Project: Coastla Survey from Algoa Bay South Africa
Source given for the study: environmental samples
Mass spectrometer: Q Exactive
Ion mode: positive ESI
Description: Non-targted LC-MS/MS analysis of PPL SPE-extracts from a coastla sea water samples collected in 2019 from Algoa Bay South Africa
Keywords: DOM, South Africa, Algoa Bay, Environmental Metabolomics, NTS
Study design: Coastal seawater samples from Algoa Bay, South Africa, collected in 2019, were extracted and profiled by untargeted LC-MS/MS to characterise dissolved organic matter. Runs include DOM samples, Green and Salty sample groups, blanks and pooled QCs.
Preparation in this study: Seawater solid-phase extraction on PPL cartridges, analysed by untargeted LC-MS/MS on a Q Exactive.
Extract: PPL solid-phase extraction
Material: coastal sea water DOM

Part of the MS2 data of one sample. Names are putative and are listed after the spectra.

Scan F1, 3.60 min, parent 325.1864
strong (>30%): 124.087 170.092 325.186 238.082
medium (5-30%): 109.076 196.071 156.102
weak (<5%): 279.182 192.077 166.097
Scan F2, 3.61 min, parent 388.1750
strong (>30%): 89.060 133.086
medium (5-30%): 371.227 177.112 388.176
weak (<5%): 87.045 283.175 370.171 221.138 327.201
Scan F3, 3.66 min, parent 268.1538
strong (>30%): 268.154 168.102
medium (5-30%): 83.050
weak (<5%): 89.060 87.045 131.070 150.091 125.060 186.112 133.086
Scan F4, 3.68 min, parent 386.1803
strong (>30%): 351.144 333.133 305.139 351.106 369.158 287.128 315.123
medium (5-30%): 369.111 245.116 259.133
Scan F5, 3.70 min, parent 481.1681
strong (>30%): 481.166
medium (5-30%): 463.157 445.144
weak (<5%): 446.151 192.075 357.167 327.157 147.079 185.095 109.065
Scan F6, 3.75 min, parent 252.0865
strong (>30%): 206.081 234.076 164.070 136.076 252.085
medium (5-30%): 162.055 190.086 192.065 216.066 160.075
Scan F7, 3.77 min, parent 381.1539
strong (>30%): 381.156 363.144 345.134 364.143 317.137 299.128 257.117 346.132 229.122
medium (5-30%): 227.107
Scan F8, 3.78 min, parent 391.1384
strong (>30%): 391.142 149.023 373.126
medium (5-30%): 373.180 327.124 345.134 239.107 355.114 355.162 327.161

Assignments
F1 (325.1864): C15H25N4O4+; most likely C15H24N4O4 as [M+H]+. No structure assigned.
Peak formulas, by exact mass: 109.076 = C6H9N2+ | 124.087 = C6H10N3+ | 156.102 = C8H14NO2+ loss of C7H11N3O2 | 166.097 = C8H12N3O+ loss of C7H13NO3 | 170.092 = C7H12N3O2+ loss of C8H13NO2 | 192.077 = C9H10N3O2+ loss of C6H15NO2 | 196.071 = C8H10N3O3+ loss of C7H15NO | 238.082 = C10H12N3O4+ loss of C5H13N | 279.182 = C14H23N4O2+ loss of CH2O2 | 325.186 = C15H25N4O4+ (precursor)
F2 (388.1750): Tentative composition C21H26NO6+.
Peak formulas, by exact mass: 87.045 = C4H7O2+ | 388.176 = C21H26NO6+ (precursor)
F3 (268.1538): Ion formula C14H22NO4+; adduct and structure open.
Peak formulas, by exact mass: 83.050 = C5H7O+ loss of C9H15NO3 | 87.045 = C4H7O2+ loss of C10H15NO2 | 125.060 = C7H9O2+ loss of C7H13NO2 | 131.070 = C6H11O3+ loss of C8H11NO | 150.091 = C9H12NO+ loss of C5H10O3 | 168.102 = C9H14NO2+ loss of C5H8O2 | 186.112 = C9H16NO3+ loss of C5H6O | 268.154 = C14H22NO4+ (precursor)
F4 (386.1803): C18H28NO8+; most likely C18H24O8 as [M+NH4]+. No structure assigned.
Peak formulas, by exact mass: 259.133 = C16H19O3+ loss of C2H9NO5 | 287.128 = C17H19O4+ loss of CH9NO4 | 305.139 = C17H21O5+ loss of CH7NO3 | 315.123 = C18H19O5+ loss of H9NO3 | 333.133 = C18H21O6+ loss of 2 H2O + NH3 | 351.144 = C18H23O7+ loss of H2O + NH3
F5 (481.1681): C21H24F2KN8O+ fits the precursor and fragments; [M+K]+ of C21H24F2N8O. Structure not assigned.
Peak formulas, by exact mass: 109.065 = C7H9O+ | 445.144 = C21H21FKN7O+• | 446.151 = C21H22FKN7O+ loss of H2FN | 463.157 = C21H22F2KN8+ loss of H2O | 481.166 = C21H24F2KN8O+ (precursor)
F6 (252.0865): C12H14NO5+; most likely C12H13NO5 as [M+H]+. No structure assigned.
Peak formulas, by exact mass: 136.076 = C8H10NO+ loss of C4H4O4 | 160.075 = C10H10NO+ loss of C2H4O4 | 162.055 = C9H8NO2+ loss of C3H6O3 | 164.070 = C9H10NO2+ loss of C3H4O3 | 190.086 = C11H12NO2+ loss of CH2O3 | 192.065 = C10H10NO3+ loss of C2H4O2 | 206.081 = C11H12NO3+ loss of CH2O2 | 216.066 = C12H10NO3+ loss of 2 H2O | 234.076 = C12H12NO4+ loss of H2O | 252.085 = C12H14NO5+ (precursor)
F7 (381.1539): C19H25O8+; most likely C19H24O8 as [M+H]+. No structure assigned.
Peak formulas, by exact mass: 227.107 = C15H15O2+ loss of C4H10O6 | 229.122 = C15H17O2+ loss of C4H8O6 | 257.117 = C16H17O3+ loss of C3H8O5 | 299.128 = C18H19O4+ loss of CH6O4 | 345.134 = C19H21O6+ loss of 2 H2O | 363.144 = C19H23O7+ loss of H2O | 381.156 = C19H25O8+ (precursor)
F8 (391.1384): Ion formula C20H23O8+; adduct and structure open.
Peak formulas, by exact mass: 149.023 = C8H5O3+ | 239.107 = C16H15O2+ loss of C4H8O6 | 327.124 = C19H19O5+ loss of CH2O2 + H2O | 345.134 = C19H21O6+ loss of CH2O2 | 391.142 = C20H23O8+ (precursor)
